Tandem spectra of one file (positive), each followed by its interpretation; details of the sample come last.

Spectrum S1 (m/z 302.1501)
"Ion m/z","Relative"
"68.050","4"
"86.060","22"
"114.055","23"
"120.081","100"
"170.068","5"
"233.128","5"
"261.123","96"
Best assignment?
Ion formula probably C16H20N3O3+. Another ion of the same compound would help confirm this. RT = 91 s.
Peak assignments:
  261.123 C14H17N2O3+ (C2H3N lost)
  233.128 C13H17N2O2+ (C3H3NO lost)
  120.081 C8H10N+
  114.055 C5H8NO2+
  86.060 C4H8NO+

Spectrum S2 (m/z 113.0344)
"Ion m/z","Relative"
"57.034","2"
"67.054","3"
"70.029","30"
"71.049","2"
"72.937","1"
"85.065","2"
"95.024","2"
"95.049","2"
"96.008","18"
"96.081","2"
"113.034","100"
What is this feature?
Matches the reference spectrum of Uracil. Formula C4H4N2O2, ion [M+H]+, structure O=c1cc[nH]c(=O)[nH]1. Class: Organoheterocyclic compounds > Diazines. RT = 93 s.
Peak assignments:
  113.034 C4H5N2O2+ (precursor)
  96.008 C4H2NO2+ (NH3 lost)
  95.024 C4H3N2O+ (H2O lost)
  70.029 C3H4NO+ (HNCO lost)

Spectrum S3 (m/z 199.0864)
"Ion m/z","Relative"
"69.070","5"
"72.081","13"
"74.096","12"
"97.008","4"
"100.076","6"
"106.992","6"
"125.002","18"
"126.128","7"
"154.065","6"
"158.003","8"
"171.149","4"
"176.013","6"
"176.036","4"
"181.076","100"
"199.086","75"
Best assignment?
Likely formula C12H10N2O ([M+H]+, ion C12H11N2O+). RT = 93 s.
Peak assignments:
  199.086 C12H11N2O+ (precursor)
  181.076 C12H9N2+ (H2O lost)
  154.065 C11H8N+ (CH3NO lost)
Candidates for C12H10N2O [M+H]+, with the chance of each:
  OCc1nccc2c1[nH]c1ccccc12 0.07
  9H-pyrido[3,4-b]indol-3-ylmethanol, OCc1cc2c(cn1)[nH]c1ccccc12 0.05
  4-Nitrosodiphenylamine, O=Nc1ccc(Nc2ccccc2)cc1 0.03
  not listed 0.85

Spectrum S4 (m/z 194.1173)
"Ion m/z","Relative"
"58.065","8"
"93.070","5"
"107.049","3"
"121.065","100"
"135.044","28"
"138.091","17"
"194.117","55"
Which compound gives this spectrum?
Likely formula C11H15NO2 ([M+H]+, ion C11H16NO2+). RT = 94 s.
Peak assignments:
  194.117 C11H16NO2+ (precursor)
  138.091 C8H12NO+ (C3H4O lost)
  135.044 C8H7O2+ (C3H9N lost)
  121.065 C8H9O+ (C3H7NO lost)
  93.070 C7H9+
  58.065 C3H8N+

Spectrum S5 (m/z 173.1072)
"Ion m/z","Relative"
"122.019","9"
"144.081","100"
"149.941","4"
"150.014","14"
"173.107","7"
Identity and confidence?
Composition C11H13N2+; not identified further. RT = 102 s.
Peak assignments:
  173.107 C11H13N2+ (precursor)
  144.081 C10H10N+ (CH3N lost)

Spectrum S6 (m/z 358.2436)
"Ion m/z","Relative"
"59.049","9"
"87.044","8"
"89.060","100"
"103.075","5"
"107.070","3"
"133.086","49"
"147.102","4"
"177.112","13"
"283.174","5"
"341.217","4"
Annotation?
Likely formula C15H32O8 ([M+NH4]+, ion C15H36NO8+). Class: Organooxygen compounds. RT = 105 s.
Peak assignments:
  341.217 C15H33O8+ (NH3 lost)
  283.174 C12H27O7+ (C3H9NO lost)
  177.112 C8H17O4+
  147.102 C7H15O3+
  133.086 C6H13O3+
  103.075 C5H11O2+
  89.060 C4H9O2+
  87.044 C4H7O2+
  59.049 C3H7O+
Candidates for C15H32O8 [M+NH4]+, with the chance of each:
  COCCOCCOCCOCCOCCOCCOCCO 0.30
  OCCCOCCOCCOCCOCCOCCOCCO 0.19
  CC(O)COCCOCCOCCOCCOCCOCCO 0.17
  CC(CO)OCCOCCOCCOCCOCCOCCO (in silico) 0.03
  not listed 0.31

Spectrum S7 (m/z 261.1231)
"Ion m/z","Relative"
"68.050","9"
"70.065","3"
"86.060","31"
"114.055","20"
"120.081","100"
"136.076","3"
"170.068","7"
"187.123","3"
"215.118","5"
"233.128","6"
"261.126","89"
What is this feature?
C14H16N2O3, [M+H]+: cyclo(Phe-4-Hyp) or an isomer (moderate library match). O=C1NC(Cc2ccccc2)C(=O)N2CC(O)CC12 Alternative with the same formula: cyclo(-L-Phe-D-6-Hyp) (O=C1C(Cc2ccccc2)NC(=O)C2(O)CCCN12). Belongs to Organic acids and derivatives / Carboxylic acids and derivatives. RT = 113 s.
Peak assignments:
  261.126 C14H17N2O3+ (precursor)
  233.128 C13H17N2O2+ (CO lost)
  215.118 C13H15N2O+ (CH2O2 lost)
  187.123 C12H15N2+ (C2H2O3 lost)
  120.081 C8H10N+
  114.055 C5H8NO2+

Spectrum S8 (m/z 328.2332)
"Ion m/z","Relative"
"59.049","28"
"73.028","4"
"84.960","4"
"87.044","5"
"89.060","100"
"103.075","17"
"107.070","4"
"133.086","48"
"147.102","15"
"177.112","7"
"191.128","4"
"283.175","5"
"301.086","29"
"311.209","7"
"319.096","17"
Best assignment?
Likely formula C14H30O7 ([M+NH4]+, ion C14H34NO7+). Class: Organooxygen compounds. RT = 132 s.
Peak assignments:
  283.175 C12H27O7+ (C2H7N lost)
  177.112 C8H17O4+
  147.102 C7H15O3+
  133.086 C6H13O3+
  107.070 C4H11O3+
  103.075 C5H11O2+
  89.060 C4H9O2+
  87.044 C4H7O2+
  59.049 C3H7O+
Candidates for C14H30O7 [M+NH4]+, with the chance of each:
  OCCCOCCOCCOCCOCCOCCCO 0.10
  OCCCOCCCOCCOCCOCCOCCO (in silico) 0.05
  CC(O)COC(C)COCCOCCOCCOCCO (in silico) 0.04
  not listed 0.81

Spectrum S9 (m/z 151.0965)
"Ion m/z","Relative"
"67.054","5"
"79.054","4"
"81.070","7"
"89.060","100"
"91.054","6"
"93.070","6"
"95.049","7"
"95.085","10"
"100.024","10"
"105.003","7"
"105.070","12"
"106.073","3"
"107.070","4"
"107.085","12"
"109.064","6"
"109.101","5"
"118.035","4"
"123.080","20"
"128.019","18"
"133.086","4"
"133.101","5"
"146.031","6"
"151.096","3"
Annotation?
Likely formula C6H14O4 ([M+H]+, ion C6H15O4+). Class: Organooxygen compounds. RT = 147 s.
Peak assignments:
  151.096 C6H15O4+ (precursor)
  133.086 C6H13O3+ (H2O lost)
  89.060 C4H9O2+ (C2H6O2 lost)
  67.054 C5H7+ (CH8O4 lost)
Candidates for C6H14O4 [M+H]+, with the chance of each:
  Triethylene glycol, OCCOCCOCCO 0.62
  not listed 0.38

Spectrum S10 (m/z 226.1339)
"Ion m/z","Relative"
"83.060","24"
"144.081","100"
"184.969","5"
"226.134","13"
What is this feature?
Likely formula C14H15N3 ([M+H]+, ion C14H16N3+). RT = 150 s.
Peak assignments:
  226.134 C14H16N3+ (precursor)
  144.081 C10H10N+ (C4H6N2 lost)
  83.060 C4H7N2+

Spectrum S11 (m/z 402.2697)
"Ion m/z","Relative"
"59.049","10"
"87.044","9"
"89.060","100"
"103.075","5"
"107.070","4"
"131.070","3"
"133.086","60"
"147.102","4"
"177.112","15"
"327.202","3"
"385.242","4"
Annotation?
Likely formula C17H36O9 ([M+NH4]+, ion C17H40NO9+). Class: Organooxygen compounds. RT = 154 s.
Peak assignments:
  385.242 C17H37O9+ (NH3 lost)
  177.112 C8H17O4+
  133.086 C6H13O3+
  103.075 C5H11O2+
  89.060 C4H9O2+
  87.044 C4H7O2+
  59.049 C3H7O+
Candidates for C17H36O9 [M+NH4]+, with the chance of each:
  COCCOCCOCCOCCOCCOCCOCCOCCO 0.23
  OCCOCCOCCOCCCOCCOCCOCCOCCO (in silico) 0.06
  OCCOCCOCCCOCCOCCOCCOCCOCCO (in silico) 0.03
  not listed 0.68

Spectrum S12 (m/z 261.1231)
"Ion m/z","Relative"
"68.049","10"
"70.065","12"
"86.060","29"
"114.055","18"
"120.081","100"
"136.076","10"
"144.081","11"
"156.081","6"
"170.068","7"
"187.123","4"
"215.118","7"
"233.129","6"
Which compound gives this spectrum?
C14H16N2O3, [M+H]+: cyclo(Phe-4-Hyp) or an isomer (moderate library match). O=C1NC(Cc2ccccc2)C(=O)N2CC(O)CC12 Could also be cyclo(-L-Phe-D-6-Hyp) (O=C1C(Cc2ccccc2)NC(=O)C2(O)CCCN12). Class: Organic acids and derivatives / Carboxylic acids and derivatives. RT = 155 s.
Peak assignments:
  215.118 C13H15N2O+ (CH2O2 lost)
  187.123 C12H15N2+ (C2H2O3 lost)
  144.081 C10H10N+
  120.081 C8H10N+
  114.055 C5H8NO2+
  86.060 C4H8NO+
  70.065 C4H8N+
  68.049 C4H6N+

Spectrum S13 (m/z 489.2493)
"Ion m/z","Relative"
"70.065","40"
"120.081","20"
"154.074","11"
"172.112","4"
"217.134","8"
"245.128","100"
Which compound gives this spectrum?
Composition C28H33N4O4+; not identified further. Class: Carboxylic acids and derivatives. RT = 157 s.
Peak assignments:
  245.128 C14H17N2O2+
  217.134 C13H17N2O+
  154.074 C7H10N2O2+•
  120.081 C8H10N+
  70.065 C4H8N+

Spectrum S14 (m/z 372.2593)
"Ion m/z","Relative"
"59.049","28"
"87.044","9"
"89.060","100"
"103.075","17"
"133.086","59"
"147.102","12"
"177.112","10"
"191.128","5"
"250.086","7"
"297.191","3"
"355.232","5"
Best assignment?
Likely formula C16H34O8 ([M+NH4]+, ion C16H38NO8+). Class: Organooxygen compounds. RT = 158 s.
Peak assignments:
  355.232 C16H35O8+ (NH3 lost)
  191.128 C9H19O4+
  177.112 C8H17O4+
  147.102 C7H15O3+
  133.086 C6H13O3+
  103.075 C5H11O2+
  89.060 C4H9O2+
  87.044 C4H7O2+
  59.049 C3H7O+
Candidates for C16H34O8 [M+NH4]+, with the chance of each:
  COCCOCCOCCOCCOCCOCCOCCOC 0.08
  CC(O)COC(C)COCCOCCOCCOCCOCCO (in silico) 0.06
  OCCCOCCOCCOCCOCCOCCOCCCO 0.04
  not listed 0.82

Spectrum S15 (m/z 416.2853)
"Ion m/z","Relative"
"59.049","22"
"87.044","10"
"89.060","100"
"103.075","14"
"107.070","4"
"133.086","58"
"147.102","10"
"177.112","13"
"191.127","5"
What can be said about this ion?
Likely formula C18H38O9 ([M+NH4]+, ion C18H42NO9+). Class: Organooxygen compounds. RT = 160 s.
Peak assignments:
  191.127 C9H19O4+
  177.112 C8H17O4+
  147.102 C7H15O3+
  133.086 C6H13O3+
  103.075 C5H11O2+
  89.060 C4H9O2+
  87.044 C4H7O2+
  59.049 C3H7O+
Candidates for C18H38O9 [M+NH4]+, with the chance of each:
  CC(O)COC(C)COCCOCCOCCOCCOCCOCCO (in silico) 0.13
  COCCOCCOCCOCCOCCOCCOCCOCCCO 0.05
  COCCOCCOCCOCCOCCOCCOCCOCCOC 0.05
  CC(CO)OCC(C)OCCOCCOCCOCCOCCOCCO (in silico) 0.03
  not listed 0.74

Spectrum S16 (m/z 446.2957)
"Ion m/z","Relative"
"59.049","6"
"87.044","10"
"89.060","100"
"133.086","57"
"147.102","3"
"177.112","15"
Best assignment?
Likely formula C19H40O10 ([M+NH4]+, ion C19H44NO10+). Class: Organooxygen compounds. RT = 161 s.
Peak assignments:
  177.112 C8H17O4+
  133.086 C6H13O3+
  89.060 C4H9O2+
  87.044 C4H7O2+
  59.049 C3H7O+
Candidates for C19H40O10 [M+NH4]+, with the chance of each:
  CC(O)COCCOCCOCCOCCOCCOCCOCCOCCO 0.27
  CC(CO)OCCOCCOCCOCCOCCOCCOCCOCCO (in silico) 0.09
  nonaethylene glycol monomethyl ether, COCCOCCOCCOCCOCCOCCOCCOCCOCCO 0.07
  OCCCOCCOCCOCCOCCOCCOCCOCCOCCO (in silico) 0.04
  not listed 0.53

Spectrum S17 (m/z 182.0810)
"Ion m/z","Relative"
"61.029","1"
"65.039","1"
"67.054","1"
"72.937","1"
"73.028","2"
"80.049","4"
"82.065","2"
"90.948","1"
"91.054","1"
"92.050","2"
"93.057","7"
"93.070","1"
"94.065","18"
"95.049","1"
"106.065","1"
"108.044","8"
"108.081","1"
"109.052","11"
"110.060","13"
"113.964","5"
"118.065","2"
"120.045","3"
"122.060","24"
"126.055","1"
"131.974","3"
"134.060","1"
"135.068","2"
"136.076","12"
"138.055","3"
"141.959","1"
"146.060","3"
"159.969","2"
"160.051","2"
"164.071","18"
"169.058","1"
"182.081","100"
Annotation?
Ion formula probably C9H12NO3+. RT = 162 s.
Peak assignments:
  182.081 C9H12NO3+ (precursor)
  164.071 C9H10NO2+ (H2O lost)
  146.060 C9H8NO+ (2 H2O lost)
  138.055 C7H8NO2+ (C2H4O lost)
  136.076 C8H10NO+ (CH2O2 lost)
  126.055 C6H8NO2+ (C3H4O lost)
  122.060 C7H8NO+ (C2H4O2 lost)
  120.045 C7H6NO+ (C2H6O2 lost)
  118.065 C8H8N+ (CH2O2 + H2O lost)
  110.060 C6H8NO+ (C3H4O2 lost)
  109.052 C6H7NO+•
  108.081 C7H10N+ (C2H2O3 lost)
  108.044 C6H6NO+ (C3H6O2 lost)
  106.065 C7H8N+ (C2H4O3 lost)
  95.049 C6H7O+ (C3H5NO2 lost)
  94.065 C6H8N+ (C3H4O3 lost)
  93.070 C7H9+ (C2H3NO3 lost)
  93.057 C6H7N+•
  92.050 C6H6N+ (C3H6O3 lost)
  91.054 C7H7+ (C2H5NO3 lost)
  82.065 C5H8N+
  80.049 C5H6N+
  73.028 C3H5O2+
  65.039 C5H5+

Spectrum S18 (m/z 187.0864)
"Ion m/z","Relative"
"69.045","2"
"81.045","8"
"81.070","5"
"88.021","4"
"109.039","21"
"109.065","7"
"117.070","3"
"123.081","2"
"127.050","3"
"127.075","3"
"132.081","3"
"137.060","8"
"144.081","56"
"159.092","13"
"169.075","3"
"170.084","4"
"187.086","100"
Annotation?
Composition C11H11N2O+; not identified further. RT = 163 s.
Peak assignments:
  187.086 C11H11N2O+ (precursor)
  159.092 C10H11N2+ (CO lost)
  144.081 C10H10N+ (HNCO lost)
  132.081 C9H10N+ (C2HNO lost)
  117.070 C9H9+ (C2H2N2O lost)
  109.065 C7H9O+ (C4H2N2 lost)
  109.039 C5H5N2O+ (C6H6 lost)
  81.045 C4H5N2+

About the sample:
Species: Bacillus licheniformis
Mass spectrometer: Q Exactive Plus
Study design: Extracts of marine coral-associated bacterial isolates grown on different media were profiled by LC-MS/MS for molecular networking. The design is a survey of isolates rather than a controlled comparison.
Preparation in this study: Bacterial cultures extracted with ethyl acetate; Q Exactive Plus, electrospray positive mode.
Extract: ethyl acetate
Method: Q Exactive Plus, positive ESI
Material: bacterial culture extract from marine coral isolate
Title: 18 Bacterial Strains 03092020
